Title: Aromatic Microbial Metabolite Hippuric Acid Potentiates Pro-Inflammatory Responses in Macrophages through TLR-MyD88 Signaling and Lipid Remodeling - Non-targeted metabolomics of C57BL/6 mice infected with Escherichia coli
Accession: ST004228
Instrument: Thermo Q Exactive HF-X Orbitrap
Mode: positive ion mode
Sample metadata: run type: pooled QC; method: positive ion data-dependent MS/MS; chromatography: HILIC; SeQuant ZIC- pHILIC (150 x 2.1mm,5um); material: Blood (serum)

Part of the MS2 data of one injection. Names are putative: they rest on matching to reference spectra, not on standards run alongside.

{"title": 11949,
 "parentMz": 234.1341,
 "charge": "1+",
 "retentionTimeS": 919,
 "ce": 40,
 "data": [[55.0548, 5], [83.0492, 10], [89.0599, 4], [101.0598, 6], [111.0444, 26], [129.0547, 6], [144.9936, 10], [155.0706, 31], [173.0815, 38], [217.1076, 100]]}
The ion is C10H20NO5+. Confidence 1.00.
Fragment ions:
- 217.1076: C10H17O5+ (NH3 lost)
- 173.0815: C8H13O4+ (C2H7NO lost)
- 155.0706: C8H11O3+ (C2H9NO2 lost)
- 129.0547: C6H9O3+
- 111.0444: C6H7O2+
- 101.0598: C5H9O2+
- 89.0599: C4H9O2+
- 83.0492: C5H7O+
- 55.0548: C4H7+

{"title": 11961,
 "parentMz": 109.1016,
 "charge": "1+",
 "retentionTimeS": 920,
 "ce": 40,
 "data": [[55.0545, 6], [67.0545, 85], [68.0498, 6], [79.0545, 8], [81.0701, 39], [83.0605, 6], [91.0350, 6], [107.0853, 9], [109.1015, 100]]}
The ion is C8H13+. Confidence 1.00.
Fragment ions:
- 109.1015: C8H13+ precursor
- 81.0701: C6H9+ (C2H4 lost)
- 79.0545: C6H7+ (C2H6 lost)
- 67.0545: C5H7+ (C3H6 lost)
- 55.0545: C4H7+ (C4H6 lost)

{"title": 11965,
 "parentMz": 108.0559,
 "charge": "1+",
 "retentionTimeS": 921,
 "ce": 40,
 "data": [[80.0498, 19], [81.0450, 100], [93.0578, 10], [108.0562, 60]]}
C5H6N3+; most likely C5H5N3 as [M+H]+. No structure assigned. Confidence 0.98.
Fragment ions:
- 108.0562: C5H6N3+ precursor
- 81.0450: C4H5N2+ (HCN lost)
Structure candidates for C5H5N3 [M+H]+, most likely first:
- 2-(1H-imidazol-5-yl)acetonitrile, N#CCc1cnc[nH]1, p=0.18
- none of these, p=0.82

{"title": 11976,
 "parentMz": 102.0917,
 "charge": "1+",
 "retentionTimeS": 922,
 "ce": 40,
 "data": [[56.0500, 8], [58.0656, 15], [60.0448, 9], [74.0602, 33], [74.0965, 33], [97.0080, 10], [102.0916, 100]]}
The ion is C5H12NO+. May be an in-source fragment. Confidence 1.00.
Fragment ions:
- 102.0916: C5H12NO+ precursor
- 74.0965: C4H12N+ (CO lost)
- 74.0602: C3H8NO+ (C2H4 lost)
- 60.0448: C2H6NO+ (C3H6 lost)
- 58.0656: C3H8N+ (C2H4O lost)
- 56.0500: C3H6N+ (C2H6O lost)

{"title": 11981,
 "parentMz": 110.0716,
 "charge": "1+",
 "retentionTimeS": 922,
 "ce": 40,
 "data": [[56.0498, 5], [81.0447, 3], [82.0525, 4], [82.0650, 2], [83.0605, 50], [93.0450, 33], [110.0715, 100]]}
The ion is C5H8N3+. Confidence 1.00.
Fragment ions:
- 110.0715: C5H8N3+ precursor
- 93.0450: C5H5N2+ (NH3 lost)
- 83.0605: C4H7N2+ (HCN lost)
- 81.0447: C4H5N2+ (CH3N lost)
- 56.0498: C3H6N+ (C2H2N2 lost)

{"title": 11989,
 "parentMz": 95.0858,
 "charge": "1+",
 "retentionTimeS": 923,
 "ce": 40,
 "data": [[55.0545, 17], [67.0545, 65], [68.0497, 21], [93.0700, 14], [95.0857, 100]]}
The ion is C7H11+. Confidence 0.99.
Fragment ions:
- 95.0857: C7H11+ precursor
- 67.0545: C5H7+ (C2H4 lost)
- 55.0545: C4H7+ (C3H4 lost)

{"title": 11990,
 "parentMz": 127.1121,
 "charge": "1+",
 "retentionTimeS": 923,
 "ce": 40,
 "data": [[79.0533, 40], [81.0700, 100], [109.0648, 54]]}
C8H15O+; most likely C8H14O as [M+H]+. No structure assigned. Confidence 0.96.
Fragment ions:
- 81.0700: C6H9+ (C2H6O lost)

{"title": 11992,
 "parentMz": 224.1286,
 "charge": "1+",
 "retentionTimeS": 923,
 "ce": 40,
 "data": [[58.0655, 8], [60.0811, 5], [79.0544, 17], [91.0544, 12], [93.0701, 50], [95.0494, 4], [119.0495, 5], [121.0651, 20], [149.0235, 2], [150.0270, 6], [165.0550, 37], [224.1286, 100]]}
The ion is C12H18NO3+. Confidence 1.00.
Fragment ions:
- 224.1286: C12H18NO3+ precursor
- 165.0550: C9H9O3+ (C3H9N lost)
- 121.0651: C8H9O+
- 119.0495: C8H7O+
- 95.0494: C6H7O+
- 93.0701: C7H9+
- 91.0544: C7H7+
- 79.0544: C6H7+
- 60.0811: C3H10N+
- 58.0655: C3H8N+
Structure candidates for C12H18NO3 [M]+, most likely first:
- tyrosine betaine, C[N+](C)(C)C(Cc1ccc(O)cc1)C(=O)O, p=0.10
- C[N+](C)(C)CC(OC(=O)O)c1ccccc1 (in silico), p=0.05
- none of these, p=0.85

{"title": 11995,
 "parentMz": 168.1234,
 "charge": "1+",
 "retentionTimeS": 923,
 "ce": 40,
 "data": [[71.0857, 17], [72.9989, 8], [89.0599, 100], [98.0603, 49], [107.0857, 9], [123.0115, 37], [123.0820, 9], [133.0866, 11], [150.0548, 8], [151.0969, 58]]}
The ion is C6H18NO4+. Likely class: Organooxygen compounds. Confidence 1.00.
Fragment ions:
- 151.0969: C6H15O4+ (NH3 lost)
- 133.0866: C6H13O3+ (H2O + NH3 lost)
- 89.0599: C4H9O2+ (C2H9NO2 lost)
- 71.0857: C5H11+ (CH7NO4 lost)

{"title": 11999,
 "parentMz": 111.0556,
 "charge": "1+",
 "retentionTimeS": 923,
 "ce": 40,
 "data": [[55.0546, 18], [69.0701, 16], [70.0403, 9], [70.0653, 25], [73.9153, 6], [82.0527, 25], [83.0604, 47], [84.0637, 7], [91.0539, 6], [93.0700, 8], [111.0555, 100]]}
C5H7N2O+; most likely C5H6N2O as [M+H]+. No structure assigned. Confidence 0.96.
Fragment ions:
- 111.0555: C5H7N2O+ precursor
- 83.0604: C4H7N2+ (CO lost)
- 55.0546: C4H7+ (CN2O lost)
Structure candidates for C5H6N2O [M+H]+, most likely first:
- Imidazole-4-acetaldehyde, O=CCc1c[nH]cn1, p=0.19
- none of these, p=0.81

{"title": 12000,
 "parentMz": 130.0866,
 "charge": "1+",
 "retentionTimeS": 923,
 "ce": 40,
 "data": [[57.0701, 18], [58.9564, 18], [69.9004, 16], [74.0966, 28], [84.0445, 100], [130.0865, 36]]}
The ion is C6H12NO2+. Confidence 0.99.
Fragment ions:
- 130.0865: C6H12NO2+ precursor
- 84.0445: C4H6NO+ (C2H6O lost)
- 74.0966: C4H12N+ (C2O2 lost)
- 57.0701: C4H9+ (C2H3NO2 lost)

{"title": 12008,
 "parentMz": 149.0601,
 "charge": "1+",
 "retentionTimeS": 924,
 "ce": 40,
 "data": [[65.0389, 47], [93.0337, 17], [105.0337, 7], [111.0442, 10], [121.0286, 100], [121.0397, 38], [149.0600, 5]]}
The ion is C9H9O2+. Confidence 1.00.
Fragment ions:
- 149.0600: C9H9O2+ precursor
- 121.0286: C7H5O2+ (C2H4 lost)
- 111.0442: C6H7O2+ (C3H2 lost)
- 105.0337: C7H5O+ (C2H4O lost)
- 93.0337: C6H5O+ (C3H4O lost)
- 65.0389: C5H5+ (C4H4O2 lost)
Structure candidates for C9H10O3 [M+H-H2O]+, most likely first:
- Ethyl salicylate, CCOC(=O)c1ccccc1O, p=0.20
- 2-Ethoxybenzoic acid, CCOc1ccccc1C(=O)O, p=0.03
- none of these, p=0.77

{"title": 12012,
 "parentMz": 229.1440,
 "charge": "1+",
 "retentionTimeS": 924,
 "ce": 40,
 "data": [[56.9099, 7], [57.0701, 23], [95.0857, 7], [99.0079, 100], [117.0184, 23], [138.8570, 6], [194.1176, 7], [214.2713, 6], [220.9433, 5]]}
C12H21O4+; most likely C12H20O4 as [M+H]+. No structure assigned. Confidence 0.97.
Fragment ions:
- 117.0184: C4H5O4+
- 99.0079: C4H3O3+
- 95.0857: C7H11+
- 57.0701: C4H9+
Structure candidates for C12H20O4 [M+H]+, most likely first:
- bis(2-methylpropyl) (E)-but-2-enedioate, CC(C)COC(=O)C=CC(=O)OCC(C)C, p=0.30
- Dibutyl maleate, CCCCOC(=O)C=CC(=O)OCCCC, p=0.29
- bis(2-methylpropyl) 2-methylidenepropanedioate, C=C(C(=O)OCC(C)C)C(=O)OCC(C)C, p=0.05
- none of these, p=0.36

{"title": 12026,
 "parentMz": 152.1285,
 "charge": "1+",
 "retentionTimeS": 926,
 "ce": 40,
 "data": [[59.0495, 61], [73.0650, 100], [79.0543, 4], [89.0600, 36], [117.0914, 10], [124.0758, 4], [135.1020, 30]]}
C6H18NO3+; most likely C6H14O3 as [M+NH4]+. No structure assigned. Likely class: Organooxygen compounds. Confidence 0.96.
Fragment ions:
- 135.1020: C6H15O3+ (NH3 lost)
- 117.0914: C6H13O2+ (H2O + NH3 lost)
- 89.0600: C4H9O2+ (C2H9NO lost)
- 73.0650: C4H9O+ (C2H9NO2 lost)
- 59.0495: C3H7O+ (C3H11NO2 lost)
Structure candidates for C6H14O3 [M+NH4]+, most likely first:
- 2-(2-Ethoxyethoxy)ethanol, CCOCCOCCO, p=0.60
- none of these, p=0.40

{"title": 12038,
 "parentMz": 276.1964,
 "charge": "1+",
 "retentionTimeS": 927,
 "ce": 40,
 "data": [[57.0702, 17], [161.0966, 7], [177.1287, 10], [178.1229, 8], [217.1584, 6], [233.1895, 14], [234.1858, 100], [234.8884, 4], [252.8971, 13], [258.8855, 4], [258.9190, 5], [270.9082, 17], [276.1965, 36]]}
The ion is C17H26NO2+. Confidence 0.93.
Fragment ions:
- 276.1965: C17H26NO2+ precursor
- 234.1858: C15H24NO+ (C2H2O lost)
- 217.1584: C15H21O+ (C2H5NO lost)
- 178.1229: C11H16NO+ (C6H10O lost)
- 177.1287: C12H17O+ (C5H9NO lost)
- 161.0966: C11H13O+
- 57.0702: C4H9+
Structure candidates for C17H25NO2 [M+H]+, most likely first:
- CC(C)(C)c1cc(C2CC(=O)N2)cc(C(C)(C)C)c1O (in silico), p=0.10
- 3-(3,5-ditert-butyl-2-hydroxyphenyl)prop-2-enamide, CC(C)(C)c1cc(C=CC(N)=O)c(O)c(C(C)(C)C)c1, p=0.03
- none of these, p=0.87

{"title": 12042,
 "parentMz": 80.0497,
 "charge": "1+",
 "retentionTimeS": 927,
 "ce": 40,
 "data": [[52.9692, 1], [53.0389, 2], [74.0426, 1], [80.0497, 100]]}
The ion is C5H6N+. Confidence 1.00.
Fragment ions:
- 80.0497: C5H6N+ precursor
- 53.0389: C4H5+ (HCN lost)

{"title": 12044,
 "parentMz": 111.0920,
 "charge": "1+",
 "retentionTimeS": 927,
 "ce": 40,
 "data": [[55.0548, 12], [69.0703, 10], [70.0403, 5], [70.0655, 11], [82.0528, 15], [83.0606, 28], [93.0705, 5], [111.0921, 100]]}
The ion is C6H11N2+. Confidence 1.00.
Fragment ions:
- 111.0921: C6H11N2+ precursor
- 83.0606: C4H7N2+ (C2H4 lost)
- 70.0655: C4H8N+ (C2H3N lost)
- 69.0703: C5H9+ (CH2N2 lost)
- 55.0548: C4H7+ (C2H4N2 lost)

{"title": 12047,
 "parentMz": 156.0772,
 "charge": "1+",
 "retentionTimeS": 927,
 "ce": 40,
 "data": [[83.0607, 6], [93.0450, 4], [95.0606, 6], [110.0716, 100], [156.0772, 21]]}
histidine, C6H9N3O2, [M+H]+, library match (level 2). SMILES C(c1cnc[nH]1)C(N)C(=O)O. Class: Carboxylic acids and derivatives.
Fragment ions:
- 156.0772: C6H10N3O2+ precursor
- 110.0716: C5H8N3+ histidine immonium
- 95.0606: C5H7N2+ (CH3NO2 lost)
- 93.0450: C5H5N2+ (CH5NO2 lost)
- 83.0607: C4H7N2+ from *Cc1cnc[nH]1
